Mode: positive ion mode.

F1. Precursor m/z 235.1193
{70.0655, 110} <C4H8N+ (loss of C7H7N3O2)>
{82.0527, 25}
{110.0714, 297} <C5H8N3+ (loss of C6H7NO2)>
{138.0664, 21} <C6H8N3O+ (loss of C5H7NO)>
{162.1027, 74} <C9H12N3+ (loss of C2H3NO2)>
{166.0612, 62} <C7H8N3O2+ (loss of C4H7N)>
{207.1243, 49} <C10H15N4O+ (loss of CO)>
{217.1086, 27} <C11H13N4O+ (loss of H2O)>
{235.1193, 1000} <precursor>
ID: [M+H]+ of Cyclo(his-pro) (C11H14N4O2); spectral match. O=C1NC(Cc2cnc[nH]2)C(=O)N2CCCC12. Compound class: Carboxylic acids and derivatives. Elutes at 0.3 min.

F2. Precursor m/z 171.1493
{55.0548, 59} <C4H7+ (loss of C5H12N2O)>
{58.0657, 916} <C3H8N+ (loss of C6H11NO)>
{82.0653, 37} <C5H8N+ (loss of C4H11NO)>
{96.0809, 192} <C6H10N+ (loss of C3H9NO)>
{113.1074, 87} <C6H13N2+ (loss of C3H6O)>
{114.0914, 76} <C6H12NO+ (loss of C3H7N)>
{153.1387, 92} <C9H17N2+ (loss of H2O)>
{154.1228, 213} <C9H16NO+ (loss of NH3)>
{171.1494, 1000} <precursor>
ID: Ion C9H19N2O+, likely [M+H]+ of C9H18N2O; structure open. (p = 0.98). Elutes at 0.3 min.
Chance of each structure for C9H18N2O [M+H]+: 0.38 CC1(C)CC(=NO)CC(C)(C)N1; 0.62 other

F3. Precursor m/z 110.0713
{55.0548, 43} <C4H7+ (loss of CHN3)>
{56.0501, 88} <C3H6N+ (loss of C2H2N2)>
{56.9653, 56}
{68.9826, 59}
{81.0450, 55} <C4H5N2+ (loss of CH3N)>
{82.0653, 65}
{83.0606, 555} <C4H7N2+ (loss of HCN)>
{86.9929, 94}
{87.0042, 268}
{88.0044, 39}
{93.0449, 364} <C5H5N2+ (loss of NH3)>
{100.0244, 124}
{105.0033, 189}
{110.0715, 1000} <precursor>
ID: Composition C5H8N3+; not identified further. Possibly formed in the source. (p = 1.00). Elutes at 0.3 min.

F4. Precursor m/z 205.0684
{60.0813, 91}
{85.0286, 607} <C4H5O2+ (loss of C2H9NaO4)>
{86.0319, 30}
{145.0496, 75} <C6H9O4+ (loss of H5NaO2)>
{205.0685, 1000} <precursor>
ID: [M+Na]+ of C6H14O6: Mannitol, OCC(O)C(O)C(O)C(O)CO, or an isomer much like it. Class: Organooxygen compounds. (p = 0.93). Elutes at 0.3 min.
Chance of each structure for C6H14O6 [M+Na]+: 0.93 Mannitol, OCC(O)C(O)C(O)C(O)CO; 0.07 other

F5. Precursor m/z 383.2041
{110.0714, 501} <C5H8N3+>
{156.0768, 112} <C6H10N3O2+>
{166.0611, 157} <C7H8N3O2+>
{176.0822, 162} <C9H10N3O+>
{204.0770, 100} <C10H10N3O2+ (loss of C6H17N3O3)>
{209.1393, 98}
{221.1034, 467} <C10H13N4O2+ (loss of C6H14N2O3)>
{249.0985, 1000} <C11H13N4O3+ (loss of C5H14N2O2)>
{250.0815, 157}
{267.1091, 945} <C11H15N4O4+ (loss of C5H12N2O)>
{348.1663, 91} <C16H22N5O4+ (loss of H2O + NH3)>
{365.1916, 99}
{366.1772, 292} <C16H24N5O5+ (loss of NH3)>
{383.2055, 138} <precursor>
ID: Ion C16H27N6O5+, likely [M+H]+ of C16H26N6O5; structure open. Class: Polypeptides. (p = 0.99). Elutes at 0.3 min.
Chance of each structure for C16H26N6O5 [M+H]+: 0.22 CC(C)C(NC(=O)C(Cc1cnc[nH]1)NC(=O)C(N)CCC(=O)O)C(N)=O (in silico); 0.78 other

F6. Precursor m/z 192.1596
{59.0497, 82} <C3H7O+ (loss of C6H15NO2)>
{98.0965, 380} <C6H12N+ (loss of C3H10O3)>
{114.0915, 40} <C6H12NO+ (loss of C3H10O2)>
{116.1071, 160} <C6H14NO+ (loss of C3H8O2)>
{156.1385, 259} <C9H18NO+ (loss of 2 H2O)>
{174.1490, 885} <C9H20NO2+ (loss of H2O)>
{175.1525, 42}
{192.1596, 1000} <precursor>
ID: [M+H]+, C9H21NO3, CC(O)CN(CC(C)O)CC(C)O, Triisopropanolamine [level 2]. Elutes at 0.3 min.

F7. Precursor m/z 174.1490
{58.0657, 330} <C3H8N+ (loss of C6H12O2)>
{59.0496, 68} <C3H7O+ (loss of C6H13NO)>
{60.0562, 139}
{70.0655, 251} <C4H8N+ (loss of C5H12O2)>
{74.0604, 46} <C3H8NO+ (loss of C6H12O)>
{87.0441, 77} <C4H7O2+ (loss of C5H13N)>
{98.0966, 284} <C6H12N+ (loss of C3H8O2)>
{114.0912, 51} <C6H12NO+ (loss of C3H8O)>
{116.0708, 162} <C5H10NO2+ (loss of C4H10)>
{116.1070, 95} <C6H14NO+ (loss of C3H6O)>
{130.0975, 68}
{156.1386, 381} <C9H18NO+ (loss of H2O)>
{158.0923, 56}
{174.1490, 1000} <precursor>
ID: Composition C9H20NO2+; not identified further. (p = 1.00). Elutes at 0.3 min.

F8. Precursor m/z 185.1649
{58.0657, 194} <C3H8N+ (loss of C7H13NO)>
{70.0655, 358} <C4H8N+ (loss of C6H13NO)>
{72.0811, 34} <C4H10N+ (loss of C6H11NO)>
{81.0701, 28} <C6H9+ (loss of C4H12N2O)>
{84.0811, 30} <C5H10N+ (loss of C5H11NO)>
{112.0758, 593} <C6H10NO+ (loss of C4H11N)>
{123.1169, 471} <C9H15+ (loss of CH6N2O)>
{168.1385, 153} <C10H18NO+ (loss of NH3)>
{175.1192, 82}
{185.1650, 1000} <precursor>
ID: Composition C10H21N2O+; not identified further. (p = 1.00). Elutes at 0.3 min.

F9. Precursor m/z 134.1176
{58.0657, 68} <C3H8N+ (loss of C3H8O2)>
{70.0655, 66} <C4H8N+ (loss of C2H8O2)>
{84.9599, 46}
{86.0964, 49}
{92.9001, 162}
{98.0965, 1000} <C6H12N+ (loss of 2 H2O)>
{99.0998, 44}
{106.0653, 62}
{116.1070, 246} <C6H14NO+ (loss of H2O)>
{134.1175, 516} <precursor>
ID: Tentative: Diisopropanolamine (C6H15NO2, [M+H]+), CC(O)CNCC(C)O, or a close isomer. Elutes at 0.3 min.

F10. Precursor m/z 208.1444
{58.0656, 244} <C3H8N+ (loss of C8H10N2O)>
{70.0655, 360} <C4H8N+ (loss of C7H10N2O)>
{110.0714, 411} <C5H8N3+ (loss of C6H10O)>
{123.1044, 82}
{124.1120, 130} <C8H14N+ (loss of C3H4N2O)>
{146.1179, 352}
{149.0712, 207} <C8H9N2O+ (loss of C3H9N)>
{150.1123, 97}
{151.0867, 751} <C8H11N2O+ (loss of C3H7N)>
{162.1030, 68} <C9H12N3+ (loss of C2H6O)>
{185.9281, 132}
{191.1182, 1000} <C11H15N2O+ (loss of NH3)>
{203.9377, 242}
{208.1447, 638} <precursor>
ID: Composition C11H18N3O+; not identified further. (p = 0.99). Elutes at 0.4 min.

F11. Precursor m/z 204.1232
{60.0813, 157} <C3H10N+ protonated trimethylamine>
{85.0286, 1000} <C4H5O2+ acylcarnitine marker>
{145.0496, 124} <C6H9O4+ (piece *CC(CC(=O)O)OC(C)=O)>
{204.1233, 308} <precursor>
ID: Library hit: Acetylcarnitine; C9H18NO4; [M]+; CC(=O)OC(CC(=O)O)C[N+](C)(C)C. Lipid shorthand: CAR 2:0. Elutes at 0.4 min.

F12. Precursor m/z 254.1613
{70.0655, 219} <C4H8N+ (loss of C7H12N4O2)>
{72.0810, 41} <C4H10N+ (loss of C7H10N4O2)>
{110.0714, 391} <C5H8N3+ (loss of C6H12N2O2)>
{127.0869, 137} <C6H11N2O+ (loss of C5H9N3O)>
{155.0813, 74} <C7H11N2O2+ (loss of C4H9N3)>
{156.0772, 56} <C6H10N3O2+ (loss of C5H10N2)>
{167.1178, 83} <C9H15N2O+ (loss of C2H5N3O)>
{194.1286, 163} <C10H16N3O+ (loss of CH4N2O)>
{195.1128, 1000} <C10H15N2O2+ (loss of CH5N3)>
{196.1157, 41}
{209.1399, 63} <C10H17N4O+ (loss of CH3NO)>
{235.1189, 101}
{237.1351, 114} <C11H17N4O2+ (loss of NH3)>
{254.1612, 868} <precursor>
ID: Composition C11H20N5O2+; not identified further. Class: Carboxylic acids and derivatives. (p = 0.96). Elutes at 0.5 min.
Chance of each structure for C11H19N5O2 [M+H]+: 0.24 Verpacamide A, NC(N)=NCCCC1NC(=O)C2CCCN2C1=O; 0.76 other

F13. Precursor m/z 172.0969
{55.0547, 100} <C4H7+ (loss of C4H7NO3)>
{58.0656, 902} <C3H8N+ (loss of C5H6O3)>
{81.0337, 106} <C5H5O+ (loss of C3H9NO2)>
{84.0810, 92} <C5H10N+ (loss of C3H4O3)>
{86.0602, 163} <C4H8NO+ (loss of C4H6O2)>
{96.0808, 149} <C6H10N+ (loss of C2H4O3)>
{112.0761, 89} <C6H10NO+ (loss of C2H4O2)>
{125.9612, 105}
{126.0914, 708} <C7H12NO+ (loss of CH2O2)>
{130.9663, 125}
{148.9772, 444}
{154.0862, 213} <C8H12NO2+ (loss of H2O)>
{154.1229, 144}
{172.0969, 1000} <precursor>
ID: Composition C8H14NO3+; not identified further. (p = 0.97). Elutes at 0.5 min.

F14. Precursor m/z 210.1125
{70.0654, 102} <C4H8N+ (loss of C7H8O3)>
{84.9598, 59}
{110.0721, 42}
{150.0917, 160} <C9H12NO+ (loss of C2H4O2)>
{152.0704, 112} <C8H10NO2+ (loss of C3H6O)>
{186.9649, 82}
{192.1022, 56} <C11H14NO2+ (loss of H2O)>
{210.1127, 1000} <precursor>
ID: Ion C11H16NO3+, likely [M+H]+ of C11H15NO3; structure open. (p = 0.90). Elutes at 0.5 min.

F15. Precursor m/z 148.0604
{84.0446, 1000} <C4H6NO+ (loss of CH2O2 + H2O)>
{89.9400, 59}
{102.0551, 285} <C4H8NO2+ (loss of CH2O2)>
{107.9505, 45}
{124.0150, 182}
{125.9611, 42}
{130.0500, 215} <C5H8NO3+ (loss of H2O)>
{130.9666, 62}
{148.0607, 45} <precursor>
ID: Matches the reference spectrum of glutamic acid. Formula C5H9NO4, ion [M+H]+, structure NC(CCC(=O)O)C(=O)O. Elutes at 0.6 min.

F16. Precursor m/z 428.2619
{70.0655, 138} <C4H8N+>
{72.0811, 291} <C4H10N+>
{112.0871, 47} <C5H10N3+>
{115.0867, 71} <C5H11N2O+>
{116.0707, 116} <C5H10NO2+>
{169.1087, 83} <C7H13N4O+>
{173.0923, 267} <C7H13N2O3+>
{185.1035, 64} <C7H13N4O2+>
{197.1285, 64} <C10H17N2O2+>
{239.1506, 391} <C11H19N4O2+ (loss of C7H15N3O3)>
{256.1770, 128} <C11H22N5O2+ (loss of C7H12N2O3)>
{312.1661, 94} <C13H22N5O4+ (loss of C5H12N2O)>
{331.2091, 50} <C13H27N6O4+ (loss of C5H7NO)>
{428.2620, 1000} <precursor>
ID: Ion C18H34N7O5+, likely [M+H]+ of C18H33N7O5; structure open. Class: Polypeptides. (p = 1.00). Elutes at 0.6 min.
Chance of each structure for C18H33N7O5 [M+H]+: 0.17 CC(C)C(N)C(=O)NC(CCCNC(=N)N)C(=O)NCC(=O)N1CCCC1C(=O)O (in silico); 0.83 other

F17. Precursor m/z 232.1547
{60.0813, 89} <C3H10N+ (loss of C8H12O4)>
{85.0286, 1000} <C4H5O2+ (loss of C7H17NO2)>
{173.0810, 164} <C8H13O4+ (loss of C3H9N)>
{232.1546, 285} <precursor>
ID: acylcarnitine; CAR 4:0; C11H21NO4; [M+H]+. Elutes at 0.6 min.

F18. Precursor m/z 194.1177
{58.0657, 99} <C3H8N+ (loss of C8H8O2)>
{84.9600, 94}
{94.0652, 251} <C6H8N+ (loss of C5H8O2)>
{107.0493, 20} <C7H7O+ (loss of C4H9NO)>
{135.0442, 423} <C8H7O2+ (loss of C3H9N)>
{136.0478, 20}
{188.9254, 19}
{194.1178, 1000} <precursor>
ID: Composition C11H16NO2+; not identified further. (p = 1.00). Elutes at 0.6 min.
Chance of each structure for C11H16NO2 [M]+: 0.18 (4-carboxyphenyl)methyl-trimethylazanium, C[N+](C)(C)Cc1ccc(C(=O)O)cc1; 0.04 (3-carboxyphenyl)methyl-trimethylazanium, C[N+](C)(C)Cc1cccc(C(=O)O)c1; 0.78 other

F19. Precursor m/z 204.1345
{84.0810, 1000} <C5H10N+ (loss of C3H8N2O3)>
{101.1073, 49} <C5H13N2+ (loss of C3H5NO3)>
{129.1023, 811} <C6H13N2O+ (loss of C2H5NO2)>
{130.0863, 444} <C6H12NO2+ (loss of C2H6N2O)>
{141.1025, 92} <C7H13N2O+ (loss of CH5NO2)>
{147.1130, 286} <C6H15N2O2+ (loss of C2H3NO)>
{169.0975, 61} <C8H13N2O2+ (loss of H2O + NH3)>
{186.1236, 93} <C8H16N3O2+ (loss of H2O)>
{187.1080, 88} <C8H15N2O3+ (loss of NH3)>
{204.1348, 179} <precursor>
ID: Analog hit: N2-Formyl Lysine | NCCCCC(N=CO)C(=O)O | [M+H]+ | delta +29.0265 | +CH3N. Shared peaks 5, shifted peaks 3. Formula C8H17N3O3, [M+H]+. Elutes at 0.6 min.

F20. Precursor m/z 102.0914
{56.0500, 15} <C3H6N+ (loss of C2H6O)>
{56.9653, 69}
{57.0341, 30} <C3H5O+ (loss of C2H7N)>
{57.0704, 346} <C4H9+ (loss of CH3NO)>
{60.0449, 165} <C2H6NO+ (loss of C3H6)>
{60.0812, 16} <C3H10N+ (loss of C2H2O)>
{73.0525, 18}
{84.0446, 31}
{84.0809, 67} <C5H10N+ (loss of H2O)>
{84.9599, 203}
{85.0649, 80} <C5H9O+ (loss of NH3)>
{97.0077, 80}
{102.0914, 1000} <precursor>
ID: Composition C5H12NO+; not identified further. (p = 1.00). Elutes at 0.7 min.

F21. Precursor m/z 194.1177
{58.0656, 221} <C3H8N+ (loss of C8H8O2)>
{70.0654, 109} <C4H8N+ (loss of C7H8O2)>
{84.9599, 95}
{98.0600, 43} <C5H8NO+ (loss of C6H8O)>
{107.0492, 34} <C7H7O+ (loss of C4H9NO)>
{135.0441, 626} <C8H7O2+ (loss of C3H9N)>
{136.0473, 29}
{194.1177, 1000} <precursor>
ID: Composition C11H16NO2+; not identified further. (p = 1.00). Elutes at 1.1 min.
Chance of each structure for C11H16NO2 [M]+: 0.32 (4-carboxyphenyl)methyl-trimethylazanium, C[N+](C)(C)Cc1ccc(C(=O)O)cc1; 0.05 (3-carboxyphenyl)methyl-trimethylazanium, C[N+](C)(C)Cc1cccc(C(=O)O)c1; 0.63 other

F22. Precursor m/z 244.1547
{70.0654, 72}
{83.0494, 134} <C5H7O+ (loss of C7H15NO3)>
{84.0810, 99}
{85.0286, 1000} <C4H5O2+ (loss of C8H17NO2)>
{114.0918, 53}
{185.0806, 205} <C9H13O4+ (loss of C3H9N)>
{244.1548, 180} <precursor>
ID: CAR 5:1, C12H22NO4, [M]+ (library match). Elutes at 1.1 min.

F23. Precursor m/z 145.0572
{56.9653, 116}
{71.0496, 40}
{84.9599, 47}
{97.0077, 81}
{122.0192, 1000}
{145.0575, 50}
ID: Not annotated. Elutes at 1.5 min.

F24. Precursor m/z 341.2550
{70.0655, 42} <C4H8N+>
{84.0809, 1000} <C5H10N+>
{86.0966, 124} <C5H12N+>
{101.1075, 153} <C5H13N2+>
{129.1021, 328} <C6H13N2O+>
{183.1495, 165} <C10H19N2O+ (loss of C7H14N2O2)>
{197.1646, 340} <C11H21N2O+ (loss of C6H12N2O2)>
{200.1765, 60} <C10H22N3O+ (loss of C7H11NO2)>
{210.1599, 130} <C11H20N3O+ (loss of C6H13NO2)>
{306.2177, 120} <C17H28N3O2+ (loss of H2O + NH3)>
{313.2596, 123} <C16H33N4O2+ (loss of CO)>
{323.2435, 234} <C17H31N4O2+ (loss of H2O)>
{341.2545, 224} <precursor>
ID: Composition C17H33N4O3+; not identified further. (p = 0.99). Elutes at 1.5 min.

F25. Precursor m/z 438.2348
{86.0966, 1000} <C5H12N+>
{136.0758, 347} <C8H10NO+>
{171.1132, 44} <C8H15N2O2+>
{173.1284, 123} <C8H17N2O2+>
{178.0864, 74} <C10H12NO2+>
{188.1398, 172} <C8H18N3O2+>
{201.1230, 102} <C9H17N2O3+>
{223.1073, 147} <C11H15N2O3+>
{251.1028, 109} <C12H15N2O4+ (loss of C8H17N3O2)>
ID: Ion C20H32N5O6+, likely [M+H]+ of C20H31N5O6; structure open. (p = 0.99). Elutes at 2.0 min.

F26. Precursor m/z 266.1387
{60.0812, 70} <C3H10N+>
{85.0286, 1000} <C4H5O2+ (loss of C10H15NO2)>
{105.0337, 41} <C7H5O+ (loss of C7H15NO3)>
{207.0650, 175} <C11H11O4+ (loss of C3H9N)>
{266.1389, 279} <precursor>
ID: Composition C14H20NO4+; not identified further. (p = 1.00). Elutes at 2.0 min.

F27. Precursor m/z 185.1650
{55.0547, 50} <C4H7+ (loss of C6H14N2O)>
{58.0656, 372} <C3H8N+ (loss of C7H13NO)>
{59.0496, 156} <C3H7O+ (loss of C7H14N2)>
{72.0811, 1000} <C4H10N+ (loss of C6H11NO)>
{86.0966, 724} <C5H12N+ (loss of C5H9NO)>
ID: Composition C10H21N2O+; not identified further. (p = 0.99). Elutes at 2.2 min.

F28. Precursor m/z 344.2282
{70.0654, 68}
{86.0963, 50}
{89.0597, 1000} <C4H9O2+ (piece *CCOCCO)>
{129.1024, 46}
{133.0860, 598} <C6H13O3+ (piece *CCOCCOCCO)>
{177.1124, 154} <C8H17O4+ (piece *CCOCCOCCOCCO)>
{327.2017, 183} <C14H31O8+ (loss of NH3)>
ID: Best structure, with high confidence: heptaethylene glycol, OCCOCCOCCOCCOCCOCCOCCO (C14H30O8, [M+NH4]+). (p = 0.94). Elutes at 2.3 min.
Chance of each structure for C14H30O8 [M+NH4]+: 0.94 heptaethylene glycol, OCCOCCOCCOCCOCCOCCOCCO; 0.06 other

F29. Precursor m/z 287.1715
{57.0703, 93}
{70.0655, 547} <C4H8N+>
{72.0809, 68} <C4H10N+>
{85.0649, 107} <C5H9O+>
{112.0870, 302} <C5H10N3+ (loss of C7H13NO4)>
{115.0866, 77} <C5H11N2O+ (loss of C7H12N2O3)>
{116.0706, 196} <C5H10NO2+ (loss of C7H13N3O2)>
{158.0925, 78} <C6H12N3O2+ (loss of C6H11NO2)>
{175.1199, 66} <C6H15N4O2+ (loss of C6H8O2)>
{184.1332, 93} <C10H18NO2+ (loss of C2H5N3O2)>
{227.1390, 68} <C11H19N2O3+ (loss of CH4N2O)>
{228.1230, 143} <C11H18NO4+ (loss of CH5N3)>
{245.0876, 79}
{287.1716, 1000} <precursor>
ID: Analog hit: Arg-C6:0 | CCCCCC(=O)NC(CCCN=C(N)N)C(=O)O | [M+H]+ | delta +13.9793 | +O -H2. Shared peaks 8, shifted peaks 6. So [M+H]+ of C12H22N4O4. The link is tentative. Elutes at 2.4 min.

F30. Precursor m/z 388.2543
{89.0598, 1000} <C4H9O2+ (piece *CCOCCO)>
{133.0859, 540} <C6H13O3+ (piece *CCOCCOCCO)>
{177.1122, 145} <C8H17O4+ (piece *CCOCCOCCOCCO)>
{371.2278, 122} <C16H35O9+ (loss of NH3)>
ID: Best structure, with high confidence: Octaethylene glycol, OCCOCCOCCOCCOCCOCCOCCOCCO (C16H34O9, [M+NH4]+). Class: Organooxygen compounds. (p = 0.90). Elutes at 2.5 min.
Chance of each structure for C16H34O9 [M+NH4]+: 0.90 Octaethylene glycol, OCCOCCOCCOCCOCCOCCOCCOCCO; 0.10 other

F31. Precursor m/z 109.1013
{55.0548, 70} <C4H7+ (loss of C4H6)>
{67.0546, 920} <C5H7+ (loss of C3H6)>
{69.0703, 43} <C5H9+ (loss of C3H4)>
{79.0545, 54} <C6H7+ (loss of C2H6)>
{81.0701, 302} <C6H9+ (loss of C2H4)>
{87.0042, 142}
{109.1013, 1000} <precursor>
ID: Composition C8H13+; not identified further. (p = 1.00). Elutes at 2.7 min.

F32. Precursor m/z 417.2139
{70.0655, 543} <C4H8N+>
{72.0811, 65} <C4H10N+>
{84.0446, 93} <C4H6NO+>
{84.0810, 55} <C5H10N+>
{86.0966, 203} <C5H12N+>
{110.0710, 56} <C5H8N3+>
{116.0707, 264} <C5H10NO2+>
{120.0808, 394} <C8H10N+>
{127.0866, 729} <C6H11N2O+>
{155.0816, 1000} <C7H11N2O2+>
{263.1397, 85} <C14H19N2O3+ (loss of C7H10N2O2)>
{274.1550, 83} <C15H20N3O2+ (loss of C6H9NO3)>
{302.1498, 183} <C16H20N3O3+ (loss of C5H9NO2)>
ID: Ion C21H29N4O5+, likely [M+H]+ of C21H28N4O5; structure open. Class: Polypeptides. (p = 0.99). Elutes at 2.8 min.
Chance of each structure for C21H28N4O5 [M+H]+: 0.21 NCC(=O)N1CCCC1C(=O)NC(Cc1ccccc1)C(=O)N1CCCC1C(=O)O (in silico); 0.79 other

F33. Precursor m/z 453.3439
{69.0704, 51} <C5H9+>
{96.0808, 265} <C6H10N+>
{113.1074, 161} <C6H13N2+>
{114.0914, 770} <C6H12NO+>
{209.1649, 713} <C12H21N2O+>
{226.1916, 197} <C12H24N3O+>
{227.1756, 109} <C12H23N2O2+>
{228.1596, 183} <C12H22NO3+>
{322.2491, 514} <C18H32N3O2+ (loss of C6H13NO2)>
{323.2538, 46}
{340.2592, 83} <C18H34N3O3+ (loss of C6H11NO)>
{435.3331, 738} <C24H43N4O3+ (loss of H2O)>
{436.3357, 87}
{453.3438, 1000} <precursor>
ID: Composition C24H45N4O4+; not identified further. Class: Lactams. (p = 0.99). Elutes at 2.9 min.

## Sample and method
Organism: Pseudomonas psychrophila
Instrument: Q Exactive
Preparation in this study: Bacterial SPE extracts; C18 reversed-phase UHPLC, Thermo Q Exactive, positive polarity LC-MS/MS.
Run details: method: C18 RP, positive, Q Exactive
Project: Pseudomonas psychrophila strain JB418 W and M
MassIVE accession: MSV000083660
